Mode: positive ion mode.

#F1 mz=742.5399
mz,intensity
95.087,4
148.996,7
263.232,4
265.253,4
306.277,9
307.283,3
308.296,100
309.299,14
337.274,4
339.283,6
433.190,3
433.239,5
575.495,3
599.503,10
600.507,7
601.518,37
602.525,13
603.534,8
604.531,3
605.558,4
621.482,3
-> phosphatidylethanolamine; PE 36:3; C41H76NO8P; [M+H]+. Only the total of carbons and double bonds is known. Eluted at 9.5 min.
Peak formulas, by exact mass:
m/z 603.534 C39H71O4+
m/z 602.525 C35H73NO4P+
m/z 601.518 C39H69O4+
m/z 599.503 C39H67O4+
m/z 337.274 C21H37O3+
m/z 308.296 C20H38NO+
m/z 306.277 C20H36NO+
m/z 265.253 C18H33O+

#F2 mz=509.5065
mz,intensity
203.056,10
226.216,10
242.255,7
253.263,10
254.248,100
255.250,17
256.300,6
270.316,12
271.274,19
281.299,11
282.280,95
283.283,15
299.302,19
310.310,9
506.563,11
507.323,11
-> Ion C32H65N2O2+, likely [M+H]+ of C32H64N2O2; structure open. Likely class: Fatty Acyls. (p = 0.93). Eluted at 11.2 min.
Peak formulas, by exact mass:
m/z 310.310 C20H40NO+
m/z 282.280 C18H36NO+
m/z 271.274 C16H35N2O+
m/z 270.316 C18H40N+
m/z 256.300 C17H38N+
m/z 254.248 C16H32NO+
m/z 253.263 C16H33N2+
m/z 226.216 C14H28NO+
Chance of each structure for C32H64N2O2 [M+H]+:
N-[2-(tetradecanoylamino)ethyl]hexadecanamide, CCCCCCCCCCCCCCCC(=O)NCCNC(=O)CCCCCCCCCCCCC (0.50)
other (0.50)

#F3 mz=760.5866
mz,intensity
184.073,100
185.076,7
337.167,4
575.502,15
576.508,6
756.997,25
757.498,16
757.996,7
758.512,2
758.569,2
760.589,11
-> Lipid: PC 34:1 (C42H82NO8P, [M+H]+). Eluted at 10.3 min.
Peak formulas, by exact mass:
m/z 760.589 C42H83NO8P+ precursor
m/z 575.502 C37H67O4+
m/z 184.073 C5H15NO4P+

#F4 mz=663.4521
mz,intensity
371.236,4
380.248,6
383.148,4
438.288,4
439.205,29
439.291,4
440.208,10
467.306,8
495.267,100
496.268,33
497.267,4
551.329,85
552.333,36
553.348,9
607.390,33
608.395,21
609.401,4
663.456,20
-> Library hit: Tris(2,4-di-tert-butylphenyl)phosphate; C42H63O4P; [M+H]+; CC(C)(C)c1ccc(OP(=O)(Oc2ccc(C(C)(C)C)cc2C(C)(C)C)Oc2ccc(C(C)(C)C)cc2C(C)(C)C)c(C(C)(C)C)c1. Compound class: Organic phosphoric acids and derivatives. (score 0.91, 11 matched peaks). Eluted at 11.8 min.
Peak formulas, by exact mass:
m/z 663.456 C42H64O4P+ precursor
m/z 608.395 C38H57O4P+•
m/z 607.390 C38H56O4P+
m/z 551.329 C34H48O4P+
m/z 495.267 C30H40O4P+
m/z 439.205 C26H32O4P+

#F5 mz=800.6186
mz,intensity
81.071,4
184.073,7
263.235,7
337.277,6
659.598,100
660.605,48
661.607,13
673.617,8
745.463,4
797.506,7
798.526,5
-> The ion is C45H87NO8P+. Likely class: Glycerophospholipids. (p = 1.00). Eluted at 10.2 min.
Peak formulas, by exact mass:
m/z 673.617 C44H81O4+
m/z 660.605 C39H83NO4P+
m/z 659.598 C43H79O4+
m/z 184.073 C5H15NO4P+
m/z 81.071 C6H9+

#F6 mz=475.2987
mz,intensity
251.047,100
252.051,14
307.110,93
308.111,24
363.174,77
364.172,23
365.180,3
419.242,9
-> Ion C28H44O4P+, likely [M+H]+ of C28H43O4P; structure open. Likely class: Organic phosphoric acids and derivatives. (p = 0.90). Eluted at 8.4 min.
Peak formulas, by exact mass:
m/z 363.174 C20H28O4P+
m/z 307.110 C16H20O4P+
m/z 251.047 C12H12O4P+
Chance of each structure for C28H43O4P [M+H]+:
bis(2,4-ditert-butylphenyl) hydrogen phosphate, CC(C)(C)c1ccc(OP(=O)(O)Oc2ccc(C(C)(C)C)cc2C(C)(C)C)c(C(C)(C)C)c1 (0.30)
bis(2,6-ditert-butylphenyl) hydrogen phosphate, CC(C)(C)c1cccc(C(C)(C)C)c1OP(=O)(O)Oc1c(C(C)(C)C)cccc1C(C)(C)C (0.07)
CC(C)(C)CC(C)(C)c1ccc(OP(=O)(O)Oc2ccc(C(C)(C)CC(C)(C)C)cc2)cc1 (0.04)
bis(3,5-ditert-butylphenyl) hydrogen phosphate, CC(C)(C)c1cc(OP(=O)(O)Oc2cc(C(C)(C)C)cc(C(C)(C)C)c2)cc(C(C)(C)C)c1 (0.03)
other (0.56)

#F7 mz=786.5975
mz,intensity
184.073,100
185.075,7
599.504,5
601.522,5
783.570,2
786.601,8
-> Fragments are those of a phosphatidylcholine. Mass fits PC 36:2, C44H84NO8P, as [M+H]+. Only the total of carbons and double bonds is known. Eluted at 10.1 min.
Peak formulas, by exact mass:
m/z 786.601 C44H85NO8P+ precursor
m/z 184.073 C5H15NO4P+

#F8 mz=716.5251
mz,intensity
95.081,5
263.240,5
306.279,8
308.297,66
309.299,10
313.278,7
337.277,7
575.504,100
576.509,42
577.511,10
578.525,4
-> Fragments are those of a phosphatidylethanolamine. Mass fits PE 34:2, C39H74NO8P, as [M+H]+. Eluted at 9.4 min.
Peak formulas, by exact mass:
m/z 575.504 C37H67O4+
m/z 308.297 C20H38NO+
m/z 306.279 C20H36NO+

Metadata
Source given for the study: food metagenome
Mass spectrometer: maXis
Material: food
Method: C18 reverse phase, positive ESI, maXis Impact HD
Project: GFOP - Food - Plate1-26;28
Keywords: Food, Global FoodOmics, GFOP, Beverage
